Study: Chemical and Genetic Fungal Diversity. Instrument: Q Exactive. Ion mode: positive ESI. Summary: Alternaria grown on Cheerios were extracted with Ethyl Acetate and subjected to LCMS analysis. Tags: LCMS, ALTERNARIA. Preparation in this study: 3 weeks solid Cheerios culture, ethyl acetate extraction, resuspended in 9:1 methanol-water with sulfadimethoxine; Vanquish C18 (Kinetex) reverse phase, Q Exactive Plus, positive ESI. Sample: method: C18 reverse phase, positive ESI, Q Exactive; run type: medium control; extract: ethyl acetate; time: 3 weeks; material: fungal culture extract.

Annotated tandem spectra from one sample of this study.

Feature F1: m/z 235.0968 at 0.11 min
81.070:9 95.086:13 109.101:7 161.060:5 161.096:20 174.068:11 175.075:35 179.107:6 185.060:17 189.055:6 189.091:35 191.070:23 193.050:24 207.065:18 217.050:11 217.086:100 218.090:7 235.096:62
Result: Ion C13H15O4+, likely [M+H]+ of C13H14O4; structure open.
Peak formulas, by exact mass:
235.096 = C13H15O4+ (precursor)
217.086 = C13H13O3+ (H2O lost)
207.065 = C11H11O4+ (C2H4 lost)
193.050 = C10H9O4+ (C3H6 lost)
191.070 = C11H11O3+ (C2H4O lost)
189.091 = C12H13O2+ (CH2O2 lost)
189.055 = C11H9O3+ (C2H6O lost)
185.060 = C12H9O2+ (CH6O2 lost)
179.107 = C11H15O2+ (C2O2 lost)
175.075 = C11H11O2+ (C2H4O2 lost)
174.068 = C11H10O2+•
161.096 = C11H13O+ (C2H2O3 lost)
161.060 = C10H9O2+ (C3H6O2 lost)
95.086 = C7H11+
81.070 = C6H9+

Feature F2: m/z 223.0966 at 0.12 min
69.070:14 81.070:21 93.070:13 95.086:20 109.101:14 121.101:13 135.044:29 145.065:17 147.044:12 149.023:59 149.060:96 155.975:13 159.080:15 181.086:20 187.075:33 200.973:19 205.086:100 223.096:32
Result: Ion formula C12H15O4+; adduct and structure open.
Peak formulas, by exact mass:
223.096 = C12H15O4+ (precursor)
205.086 = C12H13O3+ (H2O lost)
187.075 = C12H11O2+ (2 H2O lost)
181.086 = C10H13O3+ (C2H2O lost)
159.080 = C11H11O+ (CH2O2 + H2O lost)
149.060 = C9H9O2+ (C3H6O2 lost)
149.023 = C8H5O3+ (C4H10O lost)
147.044 = C9H7O2+ (C3H8O2 lost)
145.065 = C10H9O+ (C2H6O3 lost)
135.044 = C8H7O2+ (C4H8O2 lost)
121.101 = C9H13+
109.101 = C8H13+
95.086 = C7H11+
93.070 = C7H9+
81.070 = C6H9+
69.070 = C5H9+

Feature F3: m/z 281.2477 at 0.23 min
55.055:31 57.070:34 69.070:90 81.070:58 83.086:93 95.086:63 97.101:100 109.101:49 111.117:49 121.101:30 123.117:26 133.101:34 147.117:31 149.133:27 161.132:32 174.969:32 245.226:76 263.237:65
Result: Ion formula C18H33O2+; adduct and structure open. Class: Fatty Acyls.
Peak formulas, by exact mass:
263.237 = C18H31O+ (H2O lost)
245.226 = C18H29+ (2 H2O lost)
149.133 = C11H17+
147.117 = C11H15+
133.101 = C10H13+
123.117 = C9H15+
121.101 = C9H13+
111.117 = C8H15+
109.101 = C8H13+
97.101 = C7H13+
95.086 = C7H11+
83.086 = C6H11+
81.070 = C6H9+
69.070 = C5H9+
57.070 = C4H9+
55.055 = C4H7+

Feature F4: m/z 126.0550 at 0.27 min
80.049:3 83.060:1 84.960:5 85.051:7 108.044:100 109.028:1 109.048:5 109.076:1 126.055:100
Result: Ion C6H8NO2+, likely [M+H]+ of C6H7NO2; structure open.
Peak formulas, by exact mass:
126.055 = C6H8NO2+ (precursor)
108.044 = C6H6NO+ (H2O lost)

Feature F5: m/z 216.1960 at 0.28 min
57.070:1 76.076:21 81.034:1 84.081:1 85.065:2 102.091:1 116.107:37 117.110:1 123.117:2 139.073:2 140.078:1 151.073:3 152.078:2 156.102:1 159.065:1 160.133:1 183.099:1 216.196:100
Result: Ion C12H26NO2+, likely [M+H]+ of C12H25NO2; structure open.
Possible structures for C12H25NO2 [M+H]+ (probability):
1-(2-hydroxypropyl)-2,2,6,6-tetramethylpiperidin-4-ol, CC(O)CN1C(C)(C)CC(O)CC1(C)C, p=0.30
1-(3-hydroxypropyl)-2,2,6,6-tetramethylpiperidin-4-ol, CC1(C)CC(O)CC(C)(C)N1CCCO (in silico), p=0.08
1-(2-methoxyethyl)-2,2,6,6-tetramethylpiperidin-4-ol, COCCN1C(C)(C)CC(O)CC1(C)C, p=0.04
not listed, p=0.58
Peak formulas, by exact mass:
216.196 = C12H26NO2+ (precursor)
123.117 = C9H15+ (C3H11NO2 lost)
116.107 = C6H14NO+
85.065 = C5H9O+
76.076 = C3H10NO+

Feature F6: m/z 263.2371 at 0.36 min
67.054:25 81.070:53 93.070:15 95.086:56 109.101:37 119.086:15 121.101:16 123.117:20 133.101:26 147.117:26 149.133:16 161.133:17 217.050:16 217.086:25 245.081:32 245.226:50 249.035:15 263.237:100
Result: Ion formula C18H31O+; adduct and structure open.
Peak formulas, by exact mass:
263.237 = C18H31O+ (precursor)
245.226 = C18H29+ (H2O lost)
161.133 = C12H17+
149.133 = C11H17+
147.117 = C11H15+
133.101 = C10H13+
123.117 = C9H15+
121.101 = C9H13+
119.086 = C9H11+
109.101 = C8H13+
95.086 = C7H11+
93.070 = C7H9+
81.070 = C6H9+
67.054 = C5H7+

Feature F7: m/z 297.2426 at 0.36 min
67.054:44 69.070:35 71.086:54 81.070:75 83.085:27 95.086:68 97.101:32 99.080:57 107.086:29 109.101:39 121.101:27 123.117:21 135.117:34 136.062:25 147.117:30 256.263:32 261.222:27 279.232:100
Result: Ion formula C18H33O3+; adduct and structure open.
Peak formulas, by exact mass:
279.232 = C18H31O2+ (H2O lost)
261.222 = C18H29O+ (2 H2O lost)
147.117 = C11H15+
135.117 = C10H15+
123.117 = C9H15+
121.101 = C9H13+
109.101 = C8H13+
107.086 = C8H11+
99.080 = C6H11O+
97.101 = C7H13+
95.086 = C7H11+
83.085 = C6H11+
81.070 = C6H9+
71.086 = C5H11+
69.070 = C5H9+
67.054 = C5H7+

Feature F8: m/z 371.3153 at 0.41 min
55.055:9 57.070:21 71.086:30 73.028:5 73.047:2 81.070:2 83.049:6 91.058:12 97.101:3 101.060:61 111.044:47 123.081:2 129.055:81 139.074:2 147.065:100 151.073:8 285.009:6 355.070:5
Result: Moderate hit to Di(2-ethylhexyl) adipate, CCCCC(CC)COC(=O)CCCCC(=O)OCC(CC)CCCC; C22H42O4 as [M+H]+. The formula is firmer than the structure.
Peak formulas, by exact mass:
147.065 = C6H11O4+
129.055 = C6H9O3+
111.044 = C6H7O2+
101.060 = C5H9O2+
83.049 = C5H7O+
71.086 = C5H11+
57.070 = C4H9+
55.055 = C4H7+

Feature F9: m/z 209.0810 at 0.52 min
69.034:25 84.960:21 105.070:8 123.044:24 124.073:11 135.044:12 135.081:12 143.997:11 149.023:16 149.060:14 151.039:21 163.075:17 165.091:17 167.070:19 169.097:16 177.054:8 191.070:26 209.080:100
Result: The ion is best explained as C11H13O4+.
Peak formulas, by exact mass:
209.080 = C11H13O4+ (precursor)
191.070 = C11H11O3+ (H2O lost)
177.054 = C10H9O3+ (CH4O lost)
167.070 = C9H11O3+ (C2H2O lost)
165.091 = C10H13O2+ (CO2 lost)
163.075 = C10H11O2+ (CH2O2 lost)
151.039 = C8H7O3+ (C3H6O lost)
149.060 = C9H9O2+ (C2H4O2 lost)
149.023 = C8H5O3+ (C3H8O lost)
135.081 = C9H11O+ (C2H2O3 lost)
135.044 = C8H7O2+ (C3H6O2 lost)
123.044 = C7H7O2+ (C4H6O2 lost)
105.070 = C8H9+
69.034 = C4H5O+

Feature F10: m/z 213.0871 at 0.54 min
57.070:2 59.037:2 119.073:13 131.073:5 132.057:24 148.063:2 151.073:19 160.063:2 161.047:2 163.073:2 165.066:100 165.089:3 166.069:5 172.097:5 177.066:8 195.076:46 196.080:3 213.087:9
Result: Level 2: C9H12N2O4 | [M+H]+ | NC(CO)C(O)c1ccc([N+](=O)[O-])cc1.
Peak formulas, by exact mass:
213.087 = C9H13N2O4+ (precursor)
195.076 = C9H11N2O3+ (H2O lost)
177.066 = C9H9N2O2+ (2 H2O lost)
165.066 = C8H9N2O2+ (CH4O2 lost)
119.073 = C8H9N+•

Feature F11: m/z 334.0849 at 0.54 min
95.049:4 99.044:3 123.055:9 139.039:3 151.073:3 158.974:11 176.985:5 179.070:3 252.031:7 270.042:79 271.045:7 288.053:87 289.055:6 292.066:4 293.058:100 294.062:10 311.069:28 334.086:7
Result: Unknown.

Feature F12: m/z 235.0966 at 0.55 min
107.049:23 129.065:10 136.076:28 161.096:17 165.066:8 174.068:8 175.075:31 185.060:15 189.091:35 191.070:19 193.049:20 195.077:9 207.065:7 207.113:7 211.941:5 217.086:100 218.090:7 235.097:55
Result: Ion C13H15O4+, likely [M+H]+ of C13H14O4; structure open.
Peak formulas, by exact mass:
235.097 = C13H15O4+ (precursor)
217.086 = C13H13O3+ (H2O lost)
207.065 = C11H11O4+ (C2H4 lost)
193.049 = C10H9O4+ (C3H6 lost)
191.070 = C11H11O3+ (C2H4O lost)
189.091 = C12H13O2+ (CH2O2 lost)
185.060 = C12H9O2+ (CH6O2 lost)
175.075 = C11H11O2+ (C2H4O2 lost)
161.096 = C11H13O+ (C2H2O3 lost)
107.049 = C7H7O+

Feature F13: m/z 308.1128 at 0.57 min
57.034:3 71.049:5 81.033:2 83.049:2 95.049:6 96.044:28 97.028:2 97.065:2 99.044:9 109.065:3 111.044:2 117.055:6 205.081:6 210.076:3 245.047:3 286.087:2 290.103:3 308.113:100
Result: Tentative composition C15H18NO6+.
Peak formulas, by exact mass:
308.113 = C15H18NO6+ (precursor)
290.103 = C15H16NO5+ (H2O lost)
210.076 = C10H12NO4+ (C5H6O2 lost)
117.055 = C5H9O3+
111.044 = C6H7O2+
109.065 = C7H9O+
99.044 = C5H7O2+
97.065 = C6H9O+
97.028 = C5H5O2+
96.044 = C5H6NO+
95.049 = C6H7O+
83.049 = C5H7O+
81.033 = C5H5O+
71.049 = C4H7O+
57.034 = C3H5O+

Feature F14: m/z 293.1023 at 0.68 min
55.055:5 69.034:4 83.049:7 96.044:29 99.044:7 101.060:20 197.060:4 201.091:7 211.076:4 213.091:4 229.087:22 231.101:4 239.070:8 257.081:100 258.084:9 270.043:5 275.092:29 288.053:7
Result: Formula C15H16O6, ion [M+H]+. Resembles Altenuene (COc1cc(O)c2c(c1)C1=CC(O)C(O)CC1(C)OC2=O) but not peak for peak; possibly an isomer.
Peak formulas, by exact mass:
275.092 = C15H15O5+ (H2O lost)
257.081 = C15H13O4+ (2 H2O lost)
239.070 = C15H11O3+ (3 H2O lost)
231.101 = C14H15O3+ (CH2O3 lost)
229.087 = C14H13O3+ (CH2O2 + H2O lost)
213.091 = C14H13O2+ (CH4O4 lost)
211.076 = C14H11O2+ (CH6O4 lost)
201.091 = C13H13O2+ (C2H4O4 lost)
197.060 = C13H9O2+ (C2H8O4 lost)

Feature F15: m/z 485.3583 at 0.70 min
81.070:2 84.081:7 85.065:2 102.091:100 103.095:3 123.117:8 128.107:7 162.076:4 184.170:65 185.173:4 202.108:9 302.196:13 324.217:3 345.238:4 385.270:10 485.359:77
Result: Ion C26H49N2O6+, likely [M+H]+ of C26H48N2O6; structure open.
Possible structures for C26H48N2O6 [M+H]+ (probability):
CC1(C)CC(OC(=O)CCC(=O)OC2CC(C)(C)N(CCO)C(C)(C)C2)CC(C)(C)N1CCO, p=0.49
CCON1C(C)(C)CC(OC(=O)CCC(=O)OC2CC(C)(C)N(OCC)C(C)(C)C2)CC1(C)C, p=0.05
not listed, p=0.46
Peak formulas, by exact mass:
485.359 = C26H49N2O6+ (precursor)
385.270 = C20H37N2O5+
302.196 = C15H28NO5+
202.108 = C9H16NO4+
184.170 = C11H22NO+
128.107 = C7H14NO+
123.117 = C9H15+
102.091 = C5H12NO+
84.081 = C5H10N+

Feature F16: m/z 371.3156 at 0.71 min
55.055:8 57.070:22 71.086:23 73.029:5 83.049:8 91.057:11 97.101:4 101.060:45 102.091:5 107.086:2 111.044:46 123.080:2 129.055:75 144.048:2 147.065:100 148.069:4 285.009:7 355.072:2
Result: Tentative: Di(2-ethylhexyl) adipate (C22H42O4, [M+H]+), CCCCC(CC)COC(=O)CCCCC(=O)OCC(CC)CCCC, or a close isomer.
Peak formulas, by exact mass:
147.065 = C6H11O4+
129.055 = C6H9O3+
111.044 = C6H7O2+
101.060 = C5H9O2+
71.086 = C5H11+
57.070 = C4H9+
55.055 = C4H7+

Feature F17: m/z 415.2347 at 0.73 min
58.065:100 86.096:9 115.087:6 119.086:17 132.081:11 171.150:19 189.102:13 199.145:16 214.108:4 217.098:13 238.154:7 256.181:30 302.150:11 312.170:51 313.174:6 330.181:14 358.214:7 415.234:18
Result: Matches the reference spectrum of Tentoxin. Formula C22H30N4O4, ion [M+H]+, structure c1ccccc1C=C1C(=O)NCC(=O)N(C)C(C)C(=O)NC(CC(C)C)C(=O)N1C. Stereochemistry is not determined.
Peak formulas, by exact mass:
415.234 = C22H31N4O4+ (precursor)
358.214 = C20H28N3O3+ (C2H3NO lost)
330.181 = C18H24N3O3+ (C4H7NO lost)
312.170 = C18H22N3O2+
302.150 = C16H20N3O3+
256.181 = C16H22N3+
238.154 = C12H20N3O2+
217.098 = C12H13N2O2+
199.145 = C10H19N2O2+
189.102 = C11H13N2O+
171.150 = C9H19N2O+
132.081 = C9H10N+
115.087 = C5H11N2O+
86.096 = C5H12N+
58.065 = C3H8N+

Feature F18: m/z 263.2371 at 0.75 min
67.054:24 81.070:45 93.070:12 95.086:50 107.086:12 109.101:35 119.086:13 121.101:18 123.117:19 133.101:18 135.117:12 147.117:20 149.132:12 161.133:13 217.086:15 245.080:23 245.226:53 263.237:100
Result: Ion formula C18H31O+; adduct and structure open. Class: Fatty Acyls.
Peak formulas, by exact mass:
263.237 = C18H31O+ (precursor)
245.226 = C18H29+ (H2O lost)
161.133 = C12H17+
149.132 = C11H17+
147.117 = C11H15+
135.117 = C10H15+
133.101 = C10H13+
123.117 = C9H15+
121.101 = C9H13+
119.086 = C9H11+
109.101 = C8H13+
107.086 = C8H11+
95.086 = C7H11+
93.070 = C7H9+
81.070 = C6H9+
67.054 = C5H7+

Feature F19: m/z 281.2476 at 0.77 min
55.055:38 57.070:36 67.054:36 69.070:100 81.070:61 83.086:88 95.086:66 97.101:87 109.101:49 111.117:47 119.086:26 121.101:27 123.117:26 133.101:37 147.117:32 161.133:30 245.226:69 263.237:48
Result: Ion formula C18H33O2+; adduct and structure open.
Peak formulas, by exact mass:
263.237 = C18H31O+ (H2O lost)
245.226 = C18H29+ (2 H2O lost)
147.117 = C11H15+
133.101 = C10H13+
123.117 = C9H15+
121.101 = C9H13+
119.086 = C9H11+
111.117 = C8H15+
109.101 = C8H13+
97.101 = C7H13+
95.086 = C7H11+
83.086 = C6H11+
81.070 = C6H9+
69.070 = C5H9+
67.054 = C5H7+
57.070 = C4H9+
55.055 = C4H7+

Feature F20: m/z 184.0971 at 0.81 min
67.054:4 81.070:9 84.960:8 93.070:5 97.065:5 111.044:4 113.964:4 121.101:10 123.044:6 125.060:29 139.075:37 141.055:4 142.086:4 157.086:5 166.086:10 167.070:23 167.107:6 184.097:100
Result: Ion formula C9H14NO3+; adduct and structure open.
Peak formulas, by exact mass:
184.097 = C9H14NO3+ (precursor)
167.070 = C9H11O3+ (NH3 lost)
166.086 = C9H12NO2+ (H2O lost)
157.086 = C8H13O3+ (HCN lost)
142.086 = C7H12NO2+ (C2H2O lost)
141.055 = C7H9O3+ (C2H5N lost)
139.075 = C8H11O2+ (CH3NO lost)
125.060 = C7H9O2+ (C2H5NO lost)
123.044 = C7H7O2+ (C2H7NO lost)
111.044 = C6H7O2+ (C3H7NO lost)
97.065 = C6H9O+ (C3H5NO2 lost)
93.070 = C7H9+ (C2H5NO3 lost)
81.070 = C6H9+
67.054 = C5H7+
